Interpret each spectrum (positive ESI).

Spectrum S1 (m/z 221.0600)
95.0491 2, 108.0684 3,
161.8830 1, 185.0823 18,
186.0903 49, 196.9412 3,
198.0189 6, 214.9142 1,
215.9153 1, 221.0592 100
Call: Likely formula C10H9ClN4 ([M+H]+, ion C10H10ClN4+). Observed at 0.7 min.
Fragment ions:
- 185.0823 C10H9N4+ (loss of HCl)
- 186.0903 C10H10N4+•
- 221.0592 C10H10ClN4+ (precursor)
Candidates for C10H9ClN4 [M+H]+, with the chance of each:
- 0.19 4-N-(6-chloropyridazin-3-yl)benzene-1,4-diamine, Nc1ccc(Nc2ccc(Cl)nn2)cc1
- 0.04 4-N-(5-chloropyrimidin-2-yl)benzene-1,4-diamine, Nc1ccc(Nc2ncc(Cl)cn2)cc1
- 0.03 Nc1ccc(Nc2nccc(Cl)n2)cc1 (in silico)
- 0.74 not listed

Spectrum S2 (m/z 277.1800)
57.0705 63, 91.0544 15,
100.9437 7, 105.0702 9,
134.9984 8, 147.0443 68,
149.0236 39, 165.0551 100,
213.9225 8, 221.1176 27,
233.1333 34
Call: Likely formula C17H24O3 ([M+H]+, ion C17H25O3+). Observed at 6.0 min.
Fragment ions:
- 57.0705 C4H9+
- 91.0544 C7H7+ (loss of C10H18O3)
- 105.0702 C8H9+ (loss of C9H16O3)
- 147.0443 C9H7O2+ (loss of C8H18O)
- 149.0236 C8H5O3+ (loss of C9H20)
- 165.0551 C9H9O3+ (loss of C8H16)
- 221.1176 C13H17O3+ (loss of C4H8)
Candidates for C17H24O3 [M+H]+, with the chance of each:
- 0.47 3,5-Di-tert-butyl-4-hydroxycinnamic acid, (E)-, CC(C)(C)c1cc(C=CC(=O)O)cc(C(C)(C)C)c1O
- 0.53 not listed

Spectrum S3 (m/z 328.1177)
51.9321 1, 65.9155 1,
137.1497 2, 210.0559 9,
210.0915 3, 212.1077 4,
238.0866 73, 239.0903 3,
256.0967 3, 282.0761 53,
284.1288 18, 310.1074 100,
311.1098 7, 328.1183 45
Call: Likely formula C18H17NO5 ([M+H]+, ion C18H18NO5+). Observed at 2.4 min.
Fragment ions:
- 210.0559 C13H8NO2+ (loss of C5H10O3)
- 238.0866 C15H12NO2+ (loss of C3H6O3)
- 282.0761 C16H12NO4+ (loss of C2H6O)
- 284.1288 C17H18NO3+ (loss of CO2)
- 310.1074 C18H16NO4+ (loss of H2O)
- 328.1183 C18H18NO5+ (precursor)

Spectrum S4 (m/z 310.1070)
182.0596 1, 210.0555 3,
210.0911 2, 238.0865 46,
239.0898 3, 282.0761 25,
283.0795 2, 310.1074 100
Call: Ion formula probably C18H16NO4+. Observed at 2.4 min.
Fragment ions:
- 210.0555 C13H8NO2+ (loss of C5H8O2)
- 238.0865 C15H12NO2+ (loss of C3H4O2)
- 282.0761 C16H12NO4+ (loss of C2H4)
- 310.1074 C18H16NO4+ (precursor)

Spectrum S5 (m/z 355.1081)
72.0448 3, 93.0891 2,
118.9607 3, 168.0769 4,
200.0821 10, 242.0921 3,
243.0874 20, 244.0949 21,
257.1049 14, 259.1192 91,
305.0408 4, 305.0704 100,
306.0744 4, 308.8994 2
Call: Likely formula C14H18N4O5S ([M+H]+, ion C14H19N4O5S+). Observed at 4.1 min.
Fragment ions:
- 168.0769 C7H10N3O2+ (loss of C7H9NO3S)
- 200.0821 C11H10N3O+ (loss of C3H9NO4S)
- 243.0874 C12H11N4O2+ (loss of C2H8O3S)
- 244.0949 C12H12N4O2+•
- 259.1192 C13H15N4O2+ (loss of CH4O3S)
- 305.0704 C13H13N4O3S+ (loss of CH6O2)

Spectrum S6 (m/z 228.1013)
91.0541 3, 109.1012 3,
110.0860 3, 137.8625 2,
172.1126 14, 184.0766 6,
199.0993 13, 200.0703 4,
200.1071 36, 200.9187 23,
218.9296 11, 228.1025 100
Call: Composition C14H14NO2+; not identified further. Observed at 2.4 min.
Fragment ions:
- 91.0541 C7H7+ (loss of C7H7NO2)
- 172.1126 C12H14N+ (loss of C2O2)
- 184.0766 C12H10NO+ (loss of C2H4O)
- 199.0993 C13H13NO+•
- 200.0703 C12H10NO2+ (loss of C2H4)
- 200.1071 C13H14NO+ (loss of CO)
- 228.1025 C14H14NO2+ (precursor)

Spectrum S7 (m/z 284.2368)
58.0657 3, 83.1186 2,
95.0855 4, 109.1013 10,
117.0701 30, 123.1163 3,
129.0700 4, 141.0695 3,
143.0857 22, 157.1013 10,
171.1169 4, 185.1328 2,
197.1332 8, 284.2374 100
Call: Composition C20H30N+; not identified further. Observed at 5.0 min.
Fragment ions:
- 58.0657 C3H8N+
- 95.0855 C7H11+ (loss of C13H19N)
- 109.1013 C8H13+ (loss of C12H17N)
- 117.0701 C9H9+ (loss of C11H21N)
- 123.1163 C9H15+ (loss of C11H15N)
- 129.0700 C10H9+ (loss of C10H21N)
- 141.0695 C11H9+ (loss of C9H21N)
- 143.0857 C11H11+ (loss of C9H19N)
- 157.1013 C12H13+ (loss of C8H17N)
- 171.1169 C13H15+ (loss of C7H15N)
- 185.1328 C14H17+ (loss of C6H13N)
- 197.1332 C15H17+ (loss of C5H13N)
- 284.2374 C20H30N+ (precursor)

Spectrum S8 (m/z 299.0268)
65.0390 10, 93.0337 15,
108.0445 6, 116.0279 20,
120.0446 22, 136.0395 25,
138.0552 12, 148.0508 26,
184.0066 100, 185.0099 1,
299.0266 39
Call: Likely formula C10H10N4O3S2 ([M+H]+, ion C10H11N4O3S2+). Class: Benzene and substituted derivatives. Observed at 2.7 min.
Fragment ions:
- 65.0390 C5H5+
- 93.0337 C6H5O+
- 108.0445 C6H6NO+ (loss of C4H5N3O2S2)
- 116.0279 C3H6N3S+ (loss of C7H5NO3S)
- 120.0446 C7H6NO+ (loss of C3H5N3O2S2)
- 136.0395 C7H6NO2+ (loss of C3H5N3OS2)
- 138.0552 C7H8NO2+ (loss of C3H3N3OS2)
- 148.0508 C7H6N3O+ (loss of C3H5NO2S2)
- 184.0066 C7H6NO3S+ (loss of C3H5N3S)
- 299.0266 C10H11N4O3S2+ (precursor)
Candidates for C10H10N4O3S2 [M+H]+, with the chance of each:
- 0.22 Cc1nnc(NS(=O)(=O)c2ccc(NC=O)cc2)s1 (in silico)
- 0.78 not listed

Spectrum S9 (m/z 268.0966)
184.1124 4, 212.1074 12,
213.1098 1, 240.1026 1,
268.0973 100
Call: Composition C16H14NO3+; not identified further. Class: Coumarins and derivatives. Observed at 5.4 min.
Fragment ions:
- 184.1124 C13H14N+ (loss of C3O3)
- 212.1074 C14H14NO+ (loss of C2O2)
- 240.1026 C15H14NO2+ (loss of CO)
- 268.0973 C16H14NO3+ (precursor)
Candidates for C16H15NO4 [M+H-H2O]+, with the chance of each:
- 0.30 Coumarin 343, O=C(O)c1cc2cc3c4c(c2oc1=O)CCCN4CCC3
- 0.70 not listed

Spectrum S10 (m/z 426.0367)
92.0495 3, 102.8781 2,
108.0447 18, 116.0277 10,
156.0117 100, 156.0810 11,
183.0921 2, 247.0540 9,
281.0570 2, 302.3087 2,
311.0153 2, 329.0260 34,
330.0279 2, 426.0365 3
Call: Likely formula C15H15N5O4S3 ([M+H]+, ion C15H16N5O4S3+). Class: Benzene and substituted derivatives. Observed at 3.7 min.
Fragment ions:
- 108.0447 C6H6NO+
- 116.0277 C3H6N3S+
- 156.0117 C6H6NO2S+
- 156.0810 C11H10N+
- 247.0540 C12H11N2O2S+ (loss of C3H5N3O2S2)
- 329.0260 C10H11N5O4S2+•
- 426.0365 C15H16N5O4S3+ (precursor)
Candidates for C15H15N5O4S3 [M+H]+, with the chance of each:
- 0.22 Cc1nnc(NS(=O)(=O)c2ccc(NS(=O)(=O)c3ccc(N)cc3)cc2)s1 (in silico)
- 0.78 not listed

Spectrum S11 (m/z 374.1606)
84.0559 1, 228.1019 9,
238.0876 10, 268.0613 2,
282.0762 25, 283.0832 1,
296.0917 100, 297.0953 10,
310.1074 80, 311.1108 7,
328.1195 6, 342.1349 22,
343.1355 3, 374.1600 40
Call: Likely formula C20H23NO6 ([M+H]+, ion C20H24NO6+). Observed at 3.0 min.
Fragment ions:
- 228.1019 C14H14NO2+ (loss of C6H10O4)
- 238.0876 C15H12NO2+ (loss of C5H12O4)
- 296.0917 C17H14NO4+ (loss of C3H10O2)
- 310.1074 C18H16NO4+ (loss of C2H8O2)
- 328.1195 C18H18NO5+ (loss of C2H6O)
- 342.1349 C19H20NO5+ (loss of CH4O)
- 374.1600 C20H24NO6+ (precursor)

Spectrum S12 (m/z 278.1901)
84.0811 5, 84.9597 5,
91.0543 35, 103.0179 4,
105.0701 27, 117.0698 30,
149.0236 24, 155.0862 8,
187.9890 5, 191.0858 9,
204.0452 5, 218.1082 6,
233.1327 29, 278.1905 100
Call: Composition C20H24N+; not identified further. Class: Dibenzocycloheptenes. Observed at 5.8 min.
Fragment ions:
- 84.0811 C5H10N+ (loss of C15H14)
- 91.0543 C7H7+ (loss of C13H17N)
- 105.0701 C8H9+ (loss of C12H15N)
- 117.0698 C9H9+ (loss of C11H15N)
- 155.0862 C12H11+ (loss of C8H13N)
- 191.0858 C15H11+ (loss of C5H13N)
- 233.1327 C18H17+ (loss of C2H7N)
- 278.1905 C20H24N+ (precursor)

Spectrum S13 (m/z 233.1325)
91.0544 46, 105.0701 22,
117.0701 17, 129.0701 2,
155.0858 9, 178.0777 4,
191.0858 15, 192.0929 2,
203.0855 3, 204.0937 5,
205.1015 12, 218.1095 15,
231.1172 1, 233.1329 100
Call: Composition C18H17+; not identified further. Observed at 4.3 min.
Fragment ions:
- 91.0544 C7H7+ (loss of C11H10)
- 105.0701 C8H9+ (loss of C10H8)
- 117.0701 C9H9+ (loss of C9H8)
- 129.0701 C10H9+ (loss of C8H8)
- 155.0858 C12H11+ (loss of C6H6)
- 191.0858 C15H11+ (loss of C3H6)
- 203.0855 C16H11+ (loss of C2H6)
- 204.0937 C16H12+•
- 205.1015 C16H13+ (loss of C2H4)
- 218.1095 C17H14+•
- 233.1329 C18H17+ (precursor)

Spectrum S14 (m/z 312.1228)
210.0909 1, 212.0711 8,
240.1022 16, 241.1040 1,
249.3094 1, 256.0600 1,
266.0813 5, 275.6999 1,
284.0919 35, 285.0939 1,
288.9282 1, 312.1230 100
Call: Composition C18H18NO4+; not identified further. Observed at 4.2 min.
Fragment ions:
- 212.0711 C13H10NO2+ (loss of C5H8O2)
- 240.1022 C15H14NO2+ (loss of C3H4O2)
- 266.0813 C16H12NO3+ (loss of C2H6O)
- 284.0919 C16H14NO4+ (loss of C2H4)
- 312.1230 C18H18NO4+ (precursor)

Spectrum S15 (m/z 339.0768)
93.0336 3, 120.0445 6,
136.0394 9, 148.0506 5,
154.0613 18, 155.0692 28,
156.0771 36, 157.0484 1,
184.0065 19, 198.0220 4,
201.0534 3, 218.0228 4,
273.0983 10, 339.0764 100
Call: Likely formula C13H14N4O5S ([M+H]+, ion C13H15N4O5S+). Class: Benzene and substituted derivatives. Observed at 3.5 min.
Fragment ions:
- 93.0336 C6H5O+
- 120.0445 C7H6NO+
- 136.0394 C7H6NO2+
- 148.0506 C7H6N3O+ (loss of C6H9NO4S)
- 154.0613 C6H8N3O2+ (loss of C7H7NO3S)
- 155.0692 C6H9N3O2+•
- 156.0771 C6H10N3O2+ (loss of C7H5NO3S)
- 184.0065 C7H6NO3S+ (loss of C6H9N3O2)
- 198.0220 C8H8NO3S+ (loss of C5H7N3O2)
- 218.0228 C6H8N3O4S+ (loss of C7H7NO)
- 273.0983 C13H13N4O3+ (loss of H2O2S)
- 339.0764 C13H15N4O5S+ (precursor)
Candidates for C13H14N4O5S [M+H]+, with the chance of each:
- 0.49 COc1cc(NS(=O)(=O)c2ccc(NC=O)cc2)nc(OC)n1
- 0.06 COc1cc(OC)nc(NS(=O)(=O)c2ccc(NC=O)cc2)n1 (in silico)
- 0.45 not listed

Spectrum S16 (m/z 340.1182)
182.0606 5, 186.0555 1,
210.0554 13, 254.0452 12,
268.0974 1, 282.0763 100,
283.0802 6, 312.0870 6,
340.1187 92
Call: Ion formula probably C19H18NO5+. Observed at 2.8 min.
Fragment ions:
- 182.0606 C12H8NO+ (loss of C7H10O4)
- 210.0554 C13H8NO2+ (loss of C6H10O3)
- 254.0452 C14H8NO4+ (loss of C5H10O)
- 282.0763 C16H12NO4+ (loss of C3H6O)
- 312.0870 C17H14NO5+ (loss of C2H4)
- 340.1187 C19H18NO5+ (precursor)

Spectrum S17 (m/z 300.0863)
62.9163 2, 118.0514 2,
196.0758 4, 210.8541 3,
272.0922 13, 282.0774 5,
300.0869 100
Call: Ion formula probably C16H14NO5+. Observed at 3.6 min.
Fragment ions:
- 196.0758 C13H10NO+ (loss of C3H4O4)
- 272.0922 C15H14NO4+ (loss of CO)
- 282.0774 C16H12NO4+ (loss of H2O)
- 300.0869 C16H14NO5+ (precursor)
Candidates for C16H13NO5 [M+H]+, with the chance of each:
- 0.12 O=C(O)c1c[nH]c(-c2ccc3c(c2)OCO3)c(C2CC2)c1=O
- 0.88 not listed

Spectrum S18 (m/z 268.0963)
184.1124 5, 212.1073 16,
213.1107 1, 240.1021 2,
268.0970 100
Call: Composition C16H14NO3+; not identified further. Class: Coumarins and derivatives. Observed at 4.9 min.
Fragment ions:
- 184.1124 C13H14N+ (loss of C3O3)
- 212.1073 C14H14NO+ (loss of C2O2)
- 240.1021 C15H14NO2+ (loss of CO)
- 268.0970 C16H14NO3+ (precursor)
Candidates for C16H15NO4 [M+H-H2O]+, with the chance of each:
- 0.30 Coumarin 343, O=C(O)c1cc2cc3c4c(c2oc1=O)CCCN4CCC3
- 0.70 not listed

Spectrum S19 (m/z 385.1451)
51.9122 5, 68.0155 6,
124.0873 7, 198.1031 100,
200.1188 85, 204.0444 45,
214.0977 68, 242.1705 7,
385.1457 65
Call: Likely formula C18H20N6O2S ([M+H]+, ion C18H21N6O2S+). Class: Benzene and substituted derivatives. Observed at 4.1 min.
Fragment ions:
- 124.0873 C6H10N3+
- 200.1188 C12H14N3+ (loss of C6H7N3O2S)
- 214.0977 C12H12N3O+ (loss of C6H9N3OS)
- 385.1457 C18H21N6O2S+ (precursor)
Candidates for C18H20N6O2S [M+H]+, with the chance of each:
- 0.23 Cc1cc(C)nc(Nc2ccc(S(=O)(=O)Nc3nc(C)cc(C)n3)cc2)n1 (in silico)
- 0.77 not listed

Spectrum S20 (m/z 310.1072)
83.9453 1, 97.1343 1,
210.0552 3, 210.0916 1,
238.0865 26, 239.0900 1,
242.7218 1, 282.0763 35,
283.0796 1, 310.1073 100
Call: Ion formula probably C18H16NO4+. Observed at 2.9 min.
Fragment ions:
- 210.0552 C13H8NO2+ (loss of C5H8O2)
- 238.0865 C15H12NO2+ (loss of C3H4O2)
- 282.0763 C16H12NO4+ (loss of C2H4)
- 310.1073 C18H16NO4+ (precursor)

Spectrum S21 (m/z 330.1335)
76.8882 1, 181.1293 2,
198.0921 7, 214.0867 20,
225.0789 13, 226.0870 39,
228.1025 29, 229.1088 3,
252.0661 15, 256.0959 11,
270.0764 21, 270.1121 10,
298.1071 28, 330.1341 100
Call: Composition C18H20NO5+; not identified further. Observed at 2.4 min.
Fragment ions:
- 198.0921 C13H12NO+ (loss of C5H8O4)
- 214.0867 C13H12NO2+ (loss of C5H8O3)
- 225.0789 C14H11NO2+•
- 226.0870 C14H12NO2+ (loss of C4H8O3)
- 228.1025 C14H14NO2+ (loss of C4H6O3)
- 252.0661 C15H10NO3+ (loss of C3H10O2)
- 270.0764 C15H12NO4+ (loss of C3H8O)
- 270.1121 C16H16NO3+ (loss of C2H4O2)
- 298.1071 C17H16NO4+ (loss of CH4O)
- 330.1341 C18H20NO5+ (precursor)

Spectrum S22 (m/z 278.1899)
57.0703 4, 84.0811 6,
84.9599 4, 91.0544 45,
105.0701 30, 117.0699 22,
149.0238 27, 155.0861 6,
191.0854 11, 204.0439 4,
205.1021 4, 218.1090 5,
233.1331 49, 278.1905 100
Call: Composition C20H24N+; not identified further. Class: Dibenzocycloheptenes. Observed at 5.3 min.
Fragment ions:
- 57.0703 C4H9+
- 84.0811 C5H10N+ (loss of C15H14)
- 91.0544 C7H7+ (loss of C13H17N)
- 105.0701 C8H9+ (loss of C12H15N)
- 117.0699 C9H9+ (loss of C11H15N)
- 155.0861 C12H11+ (loss of C8H13N)
- 191.0854 C15H11+ (loss of C5H13N)
- 205.1021 C16H13+ (loss of C4H11N)
- 218.1090 C17H14+•
- 233.1331 C18H17+ (loss of C2H7N)
- 278.1905 C20H24N+ (precursor)

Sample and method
Source: Mus musculus
Instrument: Q Exactive
Extract: methanol-water (1:1)
Method: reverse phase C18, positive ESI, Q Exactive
Title: ABX 3D Mouse Plates 1-16
Keywords: 3DMouse
MassIVE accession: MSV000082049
